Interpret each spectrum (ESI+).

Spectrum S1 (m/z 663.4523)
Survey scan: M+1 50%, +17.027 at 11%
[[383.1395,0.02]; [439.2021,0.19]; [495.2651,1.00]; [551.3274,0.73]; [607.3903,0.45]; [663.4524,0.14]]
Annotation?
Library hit: Tris(2,4-di-tert-butylphenyl)phosphate; C42H63O4P; [M+H]+; CC(C)(C)c1ccc(OP(=O)(Oc2ccc(C(C)(C)C)cc2C(C)(C)C)Oc2ccc(C(C)(C)C)cc2C(C)(C)C)c(C(C)(C)C)c1. (Organic acids and derivatives > Organic phosphoric acids and derivatives). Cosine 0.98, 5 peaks. tR 5.4 min. Energy setting: 25.
Peak assignments: 663.4524 = C42H64O4P+ (precursor) | 607.3903 = C38H56O4P+ (C4H8 lost) | 551.3274 = C34H48O4P+ | 495.2651 = C30H40O4P+

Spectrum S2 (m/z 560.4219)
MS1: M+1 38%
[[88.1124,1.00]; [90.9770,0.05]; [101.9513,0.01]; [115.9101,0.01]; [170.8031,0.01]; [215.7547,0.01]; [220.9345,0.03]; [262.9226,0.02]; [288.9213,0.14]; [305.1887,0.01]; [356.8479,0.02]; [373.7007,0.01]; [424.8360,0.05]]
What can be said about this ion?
Unassigned. tR 5.4 min. Energy setting: 25.

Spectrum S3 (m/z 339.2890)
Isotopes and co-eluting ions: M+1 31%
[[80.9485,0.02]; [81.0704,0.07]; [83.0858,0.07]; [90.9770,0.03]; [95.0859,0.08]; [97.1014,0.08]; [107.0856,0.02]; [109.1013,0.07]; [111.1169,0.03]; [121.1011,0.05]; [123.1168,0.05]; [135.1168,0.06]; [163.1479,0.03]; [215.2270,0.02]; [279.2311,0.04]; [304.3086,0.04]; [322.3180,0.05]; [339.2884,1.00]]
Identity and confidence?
The ion is C21H39O3+. Likely class: Glycerolipids. tR 5.4 min. Energy setting: 25.
Peak assignments: 339.2884 = C21H39O3+ (precursor) | 279.2311 = C18H31O2+ (C3H8O lost) | 163.1479 = C12H19+ | 135.1168 = C10H15+ | 123.1168 = C9H15+ | 121.1011 = C9H13+ | 111.1169 = C8H15+ | 109.1013 = C8H13+ | 107.0856 = C8H11+ | 97.1014 = C7H13+ | 95.0859 = C7H11+ | 83.0858 = C6H11+ | 81.0704 = C6H9+

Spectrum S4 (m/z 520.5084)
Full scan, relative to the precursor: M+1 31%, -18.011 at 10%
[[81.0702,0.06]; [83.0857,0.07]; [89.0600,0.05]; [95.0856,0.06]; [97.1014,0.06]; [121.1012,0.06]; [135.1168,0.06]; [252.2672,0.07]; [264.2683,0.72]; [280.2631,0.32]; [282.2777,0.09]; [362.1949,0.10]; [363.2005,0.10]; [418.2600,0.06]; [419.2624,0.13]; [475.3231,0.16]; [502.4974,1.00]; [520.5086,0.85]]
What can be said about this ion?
ceramide; Cer 18:1;O2/16:0; C34H67NO3; [M+H-H2O]+. tR 5.4 min. Energy setting: 25.
Peak assignments: 520.5086 = C34H66NO2+ (precursor) | 502.4974 = C34H64NO+ (H2O lost) | 280.2631 = C18H34NO+ | 264.2683 = C18H34N+ | 135.1168 = C10H15+ | 121.1012 = C9H13+ | 97.1014 = C7H13+ | 95.0856 = C7H11+ | 83.0857 = C6H11+ | 81.0702 = C6H9+

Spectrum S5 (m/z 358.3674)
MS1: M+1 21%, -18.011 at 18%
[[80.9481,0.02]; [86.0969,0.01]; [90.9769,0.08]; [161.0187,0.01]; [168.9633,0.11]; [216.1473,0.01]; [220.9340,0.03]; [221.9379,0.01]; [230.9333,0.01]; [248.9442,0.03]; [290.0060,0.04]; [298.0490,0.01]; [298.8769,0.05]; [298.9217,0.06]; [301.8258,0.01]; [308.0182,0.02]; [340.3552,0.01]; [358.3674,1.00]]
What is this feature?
Unassigned. tR 5.4 min. Energy setting: 25.

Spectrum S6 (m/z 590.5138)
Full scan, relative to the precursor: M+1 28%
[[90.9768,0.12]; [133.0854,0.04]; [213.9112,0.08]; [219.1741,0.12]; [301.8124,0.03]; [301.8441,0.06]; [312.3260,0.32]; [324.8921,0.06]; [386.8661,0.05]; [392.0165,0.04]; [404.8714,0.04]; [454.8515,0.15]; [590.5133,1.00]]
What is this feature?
Unassigned. tR 5.4 min. Energy setting: 25.

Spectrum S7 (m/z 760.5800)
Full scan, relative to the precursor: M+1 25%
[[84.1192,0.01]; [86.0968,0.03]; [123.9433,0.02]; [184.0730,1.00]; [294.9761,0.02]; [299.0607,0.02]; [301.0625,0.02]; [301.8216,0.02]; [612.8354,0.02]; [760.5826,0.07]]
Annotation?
Ion C42H83NO8P+, likely [M+H]+ of C42H82NO8P; structure open. tR 5.4 min. Energy setting: 25.
Peak assignments: 760.5826 = C42H83NO8P+ (precursor) | 184.0730 = C5H15NO4P+

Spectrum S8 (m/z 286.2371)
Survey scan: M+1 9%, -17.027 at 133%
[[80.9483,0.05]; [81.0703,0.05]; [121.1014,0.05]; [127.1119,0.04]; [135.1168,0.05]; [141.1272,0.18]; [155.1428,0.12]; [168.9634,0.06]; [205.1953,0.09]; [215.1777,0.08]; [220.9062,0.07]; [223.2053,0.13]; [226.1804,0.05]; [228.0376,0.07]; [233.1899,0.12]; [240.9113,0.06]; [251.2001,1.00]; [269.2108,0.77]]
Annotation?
Ion C16H32NO3+, likely [M+NH4]+ of C16H28O3; structure open. tR 5.4 min. Energy setting: 25.
Peak assignments: 269.2108 = C16H29O3+ (NH3 lost) | 251.2001 = C16H27O2+ (H2O + NH3 lost) | 233.1899 = C16H25O+ (2 H2O + NH3 lost) | 226.1804 = C13H24NO2+ (C3H8O lost) | 223.2053 = C15H27O+ (CH5NO2 lost) | 205.1953 = C15H25+ (CH7NO3 lost) | 155.1428 = C10H19O+ | 141.1272 = C9H17O+ | 135.1168 = C10H15+ | 121.1014 = C9H13+ | 81.0703 = C6H9+

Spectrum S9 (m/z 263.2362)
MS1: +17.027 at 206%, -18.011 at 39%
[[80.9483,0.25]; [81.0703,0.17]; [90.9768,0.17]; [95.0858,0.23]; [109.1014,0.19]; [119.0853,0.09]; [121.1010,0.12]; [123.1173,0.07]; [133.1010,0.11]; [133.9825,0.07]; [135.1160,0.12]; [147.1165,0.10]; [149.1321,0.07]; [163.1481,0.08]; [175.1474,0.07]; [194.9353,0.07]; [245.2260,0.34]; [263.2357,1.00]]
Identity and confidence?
The ion is C18H31O+. tR 5.4 min. Energy setting: 25.
Peak assignments: 263.2357 = C18H31O+ (precursor) | 245.2260 = C18H29+ (H2O lost) | 175.1474 = C13H19+ (C5H12O lost) | 163.1481 = C12H19+ | 149.1321 = C11H17+ | 147.1165 = C11H15+ | 135.1160 = C10H15+ | 133.1010 = C10H13+ | 123.1173 = C9H15+ | 121.1010 = C9H13+ | 119.0853 = C9H11+ | 109.1014 = C8H13+ | 95.0858 = C7H11+ | 81.0703 = C6H9+

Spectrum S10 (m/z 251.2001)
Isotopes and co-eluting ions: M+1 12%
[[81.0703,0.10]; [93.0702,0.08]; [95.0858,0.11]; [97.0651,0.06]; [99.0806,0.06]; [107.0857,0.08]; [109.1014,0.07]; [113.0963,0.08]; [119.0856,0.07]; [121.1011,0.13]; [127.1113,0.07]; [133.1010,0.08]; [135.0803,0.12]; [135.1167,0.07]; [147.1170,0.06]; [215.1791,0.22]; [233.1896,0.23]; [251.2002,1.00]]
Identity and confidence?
The ion is C16H27O2+. Co-elutes with S8, which gives this ion as a fragment: possibly formed in the source. tR 5.4 min. Energy setting: 25.
Peak assignments: 251.2002 = C16H27O2+ (precursor) | 233.1896 = C16H25O+ (H2O lost) | 215.1791 = C16H23+ (2 H2O lost) | 147.1170 = C11H15+ | 135.1167 = C10H15+ | 135.0803 = C9H11O+ | 133.1010 = C10H13+ | 127.1113 = C8H15O+ | 121.1011 = C9H13+ | 119.0856 = C9H11+ | 113.0963 = C7H13O+ | 109.1014 = C8H13+ | 107.0857 = C8H11+ | 99.0806 = C6H11O+ | 97.0651 = C6H9O+ | 95.0858 = C7H11+ | 93.0702 = C7H9+ | 81.0703 = C6H9+

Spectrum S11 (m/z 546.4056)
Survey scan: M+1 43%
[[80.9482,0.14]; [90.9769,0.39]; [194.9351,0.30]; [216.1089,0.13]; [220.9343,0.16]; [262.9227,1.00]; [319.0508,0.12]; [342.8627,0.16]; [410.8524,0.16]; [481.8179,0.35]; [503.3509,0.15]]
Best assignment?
Unassigned. tR 5.4 min. Energy setting: 25.

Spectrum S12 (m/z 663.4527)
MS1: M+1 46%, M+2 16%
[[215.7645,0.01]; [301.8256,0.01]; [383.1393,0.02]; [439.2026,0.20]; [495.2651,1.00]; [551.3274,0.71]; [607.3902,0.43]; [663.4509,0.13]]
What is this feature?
Tris(2,4-di-tert-butylphenyl)phosphate, C42H63O4P, [M+H]+, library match (level 2). SMILES CC(C)(C)c1ccc(OP(=O)(Oc2ccc(C(C)(C)C)cc2C(C)(C)C)Oc2ccc(C(C)(C)C)cc2C(C)(C)C)c(C(C)(C)C)c1. Compound class: Organic phosphoric acids and derivatives. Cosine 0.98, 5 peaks. tR 5.5 min. Energy setting: 25.
Peak assignments: 663.4509 = C42H64O4P+ (precursor) | 607.3902 = C38H56O4P+ (C4H8 lost) | 551.3274 = C34H48O4P+ | 495.2651 = C30H40O4P+ | 439.2026 = C26H32O4P+

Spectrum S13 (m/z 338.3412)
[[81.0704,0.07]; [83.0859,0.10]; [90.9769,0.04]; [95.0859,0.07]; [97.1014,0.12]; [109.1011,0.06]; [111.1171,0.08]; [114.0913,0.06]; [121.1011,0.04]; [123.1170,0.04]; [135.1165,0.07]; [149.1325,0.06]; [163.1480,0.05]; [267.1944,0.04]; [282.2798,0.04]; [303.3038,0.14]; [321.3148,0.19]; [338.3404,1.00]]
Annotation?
Ion C22H44NO+, likely [M+H]+ of C22H43NO; structure open. Likely class: Fatty Acyls. tR 5.5 min. Energy setting: 25.
Peak assignments: 338.3404 = C22H44NO+ (precursor) | 321.3148 = C22H41O+ (NH3 lost) | 303.3038 = C22H39+ (H2O + NH3 lost) | 282.2798 = C18H36NO+ (C4H8 lost) | 163.1480 = C12H19+ | 149.1325 = C11H17+ | 135.1165 = C10H15+ | 123.1170 = C9H15+ | 121.1011 = C9H13+ | 114.0913 = C6H12NO+ | 111.1171 = C8H15+ | 109.1011 = C8H13+ | 97.1014 = C7H13+ | 95.0859 = C7H11+ | 83.0859 = C6H11+ | 81.0704 = C6H9+

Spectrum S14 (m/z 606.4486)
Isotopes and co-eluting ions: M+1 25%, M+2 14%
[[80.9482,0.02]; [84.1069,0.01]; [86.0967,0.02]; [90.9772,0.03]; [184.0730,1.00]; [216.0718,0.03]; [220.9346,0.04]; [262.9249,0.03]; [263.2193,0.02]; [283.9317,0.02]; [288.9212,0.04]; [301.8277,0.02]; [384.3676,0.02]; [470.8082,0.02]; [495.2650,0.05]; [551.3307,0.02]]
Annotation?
Ion C32H65NO7P+, likely [M+H]+ of C32H64NO7P; structure open. Likely class: Glycerophospholipids. tR 5.5 min. Energy setting: 25.
Peak assignments: 184.0730 = C5H15NO4P+

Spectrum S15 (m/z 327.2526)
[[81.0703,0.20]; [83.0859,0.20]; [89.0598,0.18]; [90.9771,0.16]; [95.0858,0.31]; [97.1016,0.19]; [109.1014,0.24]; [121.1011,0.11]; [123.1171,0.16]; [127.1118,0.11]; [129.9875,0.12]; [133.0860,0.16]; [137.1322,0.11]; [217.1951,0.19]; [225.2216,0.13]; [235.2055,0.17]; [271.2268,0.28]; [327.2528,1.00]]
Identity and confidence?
The ion is C19H35O4+. tR 5.5 min. Energy setting: 25.
Peak assignments: 327.2528 = C19H35O4+ (precursor) | 271.2268 = C16H31O3+ (C3H4O lost) | 235.2055 = C16H27O+ (C3H8O3 lost) | 225.2216 = C15H29O+ | 217.1951 = C16H25+ | 137.1322 = C10H17+ | 127.1118 = C8H15O+ | 123.1171 = C9H15+ | 121.1011 = C9H13+ | 109.1014 = C8H13+ | 97.1016 = C7H13+ | 95.0858 = C7H11+ | 83.0859 = C6H11+ | 81.0703 = C6H9+

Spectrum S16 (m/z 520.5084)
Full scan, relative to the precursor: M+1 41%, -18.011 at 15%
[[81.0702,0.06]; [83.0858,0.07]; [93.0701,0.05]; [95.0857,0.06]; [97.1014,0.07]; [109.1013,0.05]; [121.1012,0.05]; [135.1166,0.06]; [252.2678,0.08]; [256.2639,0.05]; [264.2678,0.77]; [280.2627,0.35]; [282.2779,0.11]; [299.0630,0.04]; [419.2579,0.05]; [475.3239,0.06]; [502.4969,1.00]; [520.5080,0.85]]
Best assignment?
Lipid: Cer 18:1;O2/16:0 (C34H67NO3, [M+H-H2O]+). tR 5.5 min. Energy setting: 25.
Peak assignments: 520.5080 = C34H66NO2+ (precursor) | 502.4969 = C34H64NO+ (H2O lost) | 280.2627 = C18H34NO+ | 264.2678 = C18H34N+ | 256.2639 = C16H34NO+ | 252.2678 = C17H34N+ | 135.1166 = C10H15+ | 121.1012 = C9H13+ | 109.1013 = C8H13+ | 97.1014 = C7H13+ | 95.0857 = C7H11+ | 93.0701 = C7H9+ | 83.0858 = C6H11+ | 81.0702 = C6H9+

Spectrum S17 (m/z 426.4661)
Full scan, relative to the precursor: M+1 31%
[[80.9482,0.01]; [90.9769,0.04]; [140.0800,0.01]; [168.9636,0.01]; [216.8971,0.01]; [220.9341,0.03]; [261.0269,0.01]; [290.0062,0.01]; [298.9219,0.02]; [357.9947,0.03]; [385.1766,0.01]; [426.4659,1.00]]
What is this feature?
Not annotated. tR 5.5 min. Energy setting: 25.

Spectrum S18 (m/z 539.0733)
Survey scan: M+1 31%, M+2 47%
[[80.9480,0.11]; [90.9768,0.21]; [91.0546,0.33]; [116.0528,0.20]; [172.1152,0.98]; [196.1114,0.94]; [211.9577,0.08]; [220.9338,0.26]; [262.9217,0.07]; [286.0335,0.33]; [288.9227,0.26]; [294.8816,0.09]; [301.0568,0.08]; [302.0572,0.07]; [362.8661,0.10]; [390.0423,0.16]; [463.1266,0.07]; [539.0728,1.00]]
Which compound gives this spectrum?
Unassigned. tR 5.5 min. Energy setting: 25.

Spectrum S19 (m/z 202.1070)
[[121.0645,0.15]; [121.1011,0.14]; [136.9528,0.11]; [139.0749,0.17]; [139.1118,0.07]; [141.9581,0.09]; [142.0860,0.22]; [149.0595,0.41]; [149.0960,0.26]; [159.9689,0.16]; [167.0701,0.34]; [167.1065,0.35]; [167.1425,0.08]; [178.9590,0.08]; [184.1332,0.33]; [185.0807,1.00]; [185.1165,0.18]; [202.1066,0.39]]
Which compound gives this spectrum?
The ion is C9H16NO4+. tR 5.5 min. Energy setting: 25.
Peak assignments: 202.1066 = C9H16NO4+ (precursor) | 185.0807 = C9H13O4+ (NH3 lost) | 167.0701 = C9H11O3+ (H2O + NH3 lost) | 149.0595 = C9H9O2+ (2 H2O + NH3 lost) | 139.0749 = C8H11O2+ (CH5NO2 lost) | 121.0645 = C8H9O+ (CH7NO3 lost)

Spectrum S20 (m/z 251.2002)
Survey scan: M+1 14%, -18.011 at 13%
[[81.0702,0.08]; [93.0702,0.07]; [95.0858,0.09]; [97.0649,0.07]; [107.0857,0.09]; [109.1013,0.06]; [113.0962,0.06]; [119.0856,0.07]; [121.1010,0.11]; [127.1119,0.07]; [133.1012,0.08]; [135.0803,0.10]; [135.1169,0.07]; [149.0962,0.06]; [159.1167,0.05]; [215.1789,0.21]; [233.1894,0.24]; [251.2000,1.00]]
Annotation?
The ion is C16H27O2+. tR 5.5 min. Energy setting: 25.
Peak assignments: 251.2000 = C16H27O2+ (precursor) | 233.1894 = C16H25O+ (H2O lost) | 215.1789 = C16H23+ (2 H2O lost) | 149.0962 = C10H13O+ | 135.1169 = C10H15+ | 135.0803 = C9H11O+ | 133.1012 = C10H13+ | 127.1119 = C8H15O+ | 121.1010 = C9H13+ | 119.0856 = C9H11+ | 113.0962 = C7H13O+ | 109.1013 = C8H13+ | 107.0857 = C8H11+ | 97.0649 = C6H9O+ | 95.0858 = C7H11+ | 93.0702 = C7H9+ | 81.0702 = C6H9+

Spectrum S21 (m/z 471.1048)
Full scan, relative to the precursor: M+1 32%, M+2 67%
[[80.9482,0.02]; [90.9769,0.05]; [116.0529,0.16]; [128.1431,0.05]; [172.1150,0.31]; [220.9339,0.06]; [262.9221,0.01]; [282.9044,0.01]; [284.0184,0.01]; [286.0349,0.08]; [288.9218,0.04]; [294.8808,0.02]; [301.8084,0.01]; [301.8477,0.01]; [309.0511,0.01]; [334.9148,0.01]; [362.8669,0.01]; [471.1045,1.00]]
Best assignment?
Unassigned. tR 5.5 min. Energy setting: 25.

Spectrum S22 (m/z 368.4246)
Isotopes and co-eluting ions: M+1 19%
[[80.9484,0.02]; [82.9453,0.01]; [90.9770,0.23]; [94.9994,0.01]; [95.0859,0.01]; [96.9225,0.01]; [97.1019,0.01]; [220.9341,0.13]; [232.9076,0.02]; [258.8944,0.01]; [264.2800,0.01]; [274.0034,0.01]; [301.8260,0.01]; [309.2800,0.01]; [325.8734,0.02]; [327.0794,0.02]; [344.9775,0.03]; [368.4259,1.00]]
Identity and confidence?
Unassigned. tR 5.6 min. Energy setting: 25.

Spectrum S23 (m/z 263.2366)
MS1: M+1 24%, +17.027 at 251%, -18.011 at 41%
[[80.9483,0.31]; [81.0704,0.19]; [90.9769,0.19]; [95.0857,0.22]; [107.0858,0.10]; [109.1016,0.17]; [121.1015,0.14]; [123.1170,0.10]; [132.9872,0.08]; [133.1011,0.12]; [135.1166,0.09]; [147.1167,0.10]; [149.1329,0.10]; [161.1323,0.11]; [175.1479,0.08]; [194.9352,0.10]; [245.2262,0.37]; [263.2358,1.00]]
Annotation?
The ion is C18H31O+. tR 5.6 min. Energy setting: 25.
Peak assignments: 263.2358 = C18H31O+ (precursor) | 245.2262 = C18H29+ (H2O lost) | 175.1479 = C13H19+ (C5H12O lost) | 161.1323 = C12H17+ | 149.1329 = C11H17+ | 147.1167 = C11H15+ | 135.1166 = C10H15+ | 133.1011 = C10H13+ | 123.1170 = C9H15+ | 121.1015 = C9H13+ | 109.1016 = C8H13+ | 107.0858 = C8H11+ | 95.0857 = C7H11+ | 81.0704 = C6H9+

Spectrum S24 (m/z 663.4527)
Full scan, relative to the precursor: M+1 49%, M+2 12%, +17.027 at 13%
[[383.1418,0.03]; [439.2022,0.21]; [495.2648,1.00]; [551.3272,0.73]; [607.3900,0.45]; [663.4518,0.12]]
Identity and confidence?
[M+H]+, C42H63O4P, CC(C)(C)c1ccc(OP(=O)(Oc2ccc(C(C)(C)C)cc2C(C)(C)C)Oc2ccc(C(C)(C)C)cc2C(C)(C)C)c(C(C)(C)C)c1, Tris(2,4-di-tert-butylphenyl)phosphate [level 2]. Belongs to Organic acids and derivatives / Organic phosphoric acids and derivatives. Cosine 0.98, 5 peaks. tR 5.6 min. Energy setting: 25.
Peak assignments: 663.4518 = C42H64O4P+ (precursor) | 607.3900 = C38H56O4P+ (C4H8 lost) | 551.3272 = C34H48O4P+ | 495.2648 = C30H40O4P+ | 439.2022 = C26H32O4P+ | 383.1418 = C22H24O4P+

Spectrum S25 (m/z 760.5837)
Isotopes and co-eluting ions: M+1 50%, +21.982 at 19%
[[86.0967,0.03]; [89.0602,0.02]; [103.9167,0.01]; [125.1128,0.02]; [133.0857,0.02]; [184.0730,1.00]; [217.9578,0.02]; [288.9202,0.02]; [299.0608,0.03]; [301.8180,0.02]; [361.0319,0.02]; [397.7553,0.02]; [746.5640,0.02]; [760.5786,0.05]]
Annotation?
[M+H]+ of PC 34:1, C42H82NO8P (rule-based lipid annotation). tR 5.6 min. Energy setting: 25.
Peak assignments: 760.5786 = C42H83NO8P+ (precursor) | 184.0730 = C5H15NO4P+

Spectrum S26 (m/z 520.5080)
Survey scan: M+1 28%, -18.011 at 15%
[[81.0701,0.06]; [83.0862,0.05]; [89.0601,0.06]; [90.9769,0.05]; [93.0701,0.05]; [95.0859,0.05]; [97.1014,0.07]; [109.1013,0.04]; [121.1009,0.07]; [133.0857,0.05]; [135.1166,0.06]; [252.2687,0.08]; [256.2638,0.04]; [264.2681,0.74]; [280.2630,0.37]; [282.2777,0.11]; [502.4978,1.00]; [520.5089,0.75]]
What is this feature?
Level 3: Cer 18:1;O2/16:0 | C34H67NO3 | [M+H-H2O]+. tR 5.6 min. Energy setting: 25.
Peak assignments: 520.5089 = C34H66NO2+ (precursor) | 502.4978 = C34H64NO+ (H2O lost) | 280.2630 = C18H34NO+ | 264.2681 = C18H34N+ | 256.2638 = C16H34NO+ | 252.2687 = C17H34N+ | 135.1166 = C10H15+ | 121.1009 = C9H13+ | 109.1013 = C8H13+ | 97.1014 = C7H13+ | 95.0859 = C7H11+ | 93.0701 = C7H9+ | 83.0862 = C6H11+ | 81.0701 = C6H9+

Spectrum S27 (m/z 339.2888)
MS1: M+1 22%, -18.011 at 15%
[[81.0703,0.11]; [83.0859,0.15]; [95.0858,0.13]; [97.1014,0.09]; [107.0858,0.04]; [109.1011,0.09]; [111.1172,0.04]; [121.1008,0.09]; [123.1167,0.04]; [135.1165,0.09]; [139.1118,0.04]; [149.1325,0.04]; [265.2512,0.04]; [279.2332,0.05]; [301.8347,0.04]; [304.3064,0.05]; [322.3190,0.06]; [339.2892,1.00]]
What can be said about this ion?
The ion is C21H39O3+. tR 5.6 min. Energy setting: 25.
Peak assignments: 339.2892 = C21H39O3+ (precursor) | 149.1325 = C11H17+ | 139.1118 = C9H15O+ | 135.1165 = C10H15+ | 123.1167 = C9H15+ | 121.1008 = C9H13+ | 111.1172 = C8H15+ | 109.1011 = C8H13+ | 107.0858 = C8H11+ | 97.1014 = C7H13+ | 95.0858 = C7H11+ | 83.0859 = C6H11+ | 81.0703 = C6H9+

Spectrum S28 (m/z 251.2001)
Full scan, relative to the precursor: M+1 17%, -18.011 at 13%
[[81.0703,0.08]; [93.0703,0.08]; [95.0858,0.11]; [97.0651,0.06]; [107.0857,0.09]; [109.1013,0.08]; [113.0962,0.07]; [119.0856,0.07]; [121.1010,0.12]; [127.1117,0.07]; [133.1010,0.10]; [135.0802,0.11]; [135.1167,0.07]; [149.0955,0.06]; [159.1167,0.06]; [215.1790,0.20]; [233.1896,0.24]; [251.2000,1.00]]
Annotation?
The ion is C16H27O2+. tR 5.7 min. Energy setting: 25.
Peak assignments: 251.2000 = C16H27O2+ (precursor) | 233.1896 = C16H25O+ (H2O lost) | 215.1790 = C16H23+ (2 H2O lost) | 149.0955 = C10H13O+ | 135.1167 = C10H15+ | 135.0802 = C9H11O+ | 133.1010 = C10H13+ | 127.1117 = C8H15O+ | 121.1010 = C9H13+ | 119.0856 = C9H11+ | 113.0962 = C7H13O+ | 109.1013 = C8H13+ | 107.0857 = C8H11+ | 97.0651 = C6H9O+ | 95.0858 = C7H11+ | 93.0703 = C7H9+ | 81.0703 = C6H9+

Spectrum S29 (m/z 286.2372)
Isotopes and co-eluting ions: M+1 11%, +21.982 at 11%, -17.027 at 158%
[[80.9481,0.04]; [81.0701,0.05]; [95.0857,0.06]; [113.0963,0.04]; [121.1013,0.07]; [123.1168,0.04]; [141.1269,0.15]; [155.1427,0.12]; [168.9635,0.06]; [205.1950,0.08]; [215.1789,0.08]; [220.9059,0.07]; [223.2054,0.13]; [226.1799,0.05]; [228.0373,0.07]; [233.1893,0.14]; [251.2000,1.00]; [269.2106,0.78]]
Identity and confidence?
Ion C16H32NO3+, likely [M+NH4]+ of C16H28O3; structure open. tR 5.7 min. Energy setting: 25.
Peak assignments: 269.2106 = C16H29O3+ (NH3 lost) | 251.2000 = C16H27O2+ (H2O + NH3 lost) | 233.1893 = C16H25O+ (2 H2O + NH3 lost) | 226.1799 = C13H24NO2+ (C3H8O lost) | 223.2054 = C15H27O+ (CH5NO2 lost) | 215.1789 = C16H23+ (H9NO3 lost) | 205.1950 = C15H25+ (CH7NO3 lost) | 155.1427 = C10H19O+ | 141.1269 = C9H17O+ | 123.1168 = C9H15+ | 121.1013 = C9H13+ | 113.0963 = C7H13O+ | 95.0857 = C7H11+ | 81.0701 = C6H9+

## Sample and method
Sample origin: Homo sapiens
MS platform: ABI Sciex 6600 TripleTOF
Sample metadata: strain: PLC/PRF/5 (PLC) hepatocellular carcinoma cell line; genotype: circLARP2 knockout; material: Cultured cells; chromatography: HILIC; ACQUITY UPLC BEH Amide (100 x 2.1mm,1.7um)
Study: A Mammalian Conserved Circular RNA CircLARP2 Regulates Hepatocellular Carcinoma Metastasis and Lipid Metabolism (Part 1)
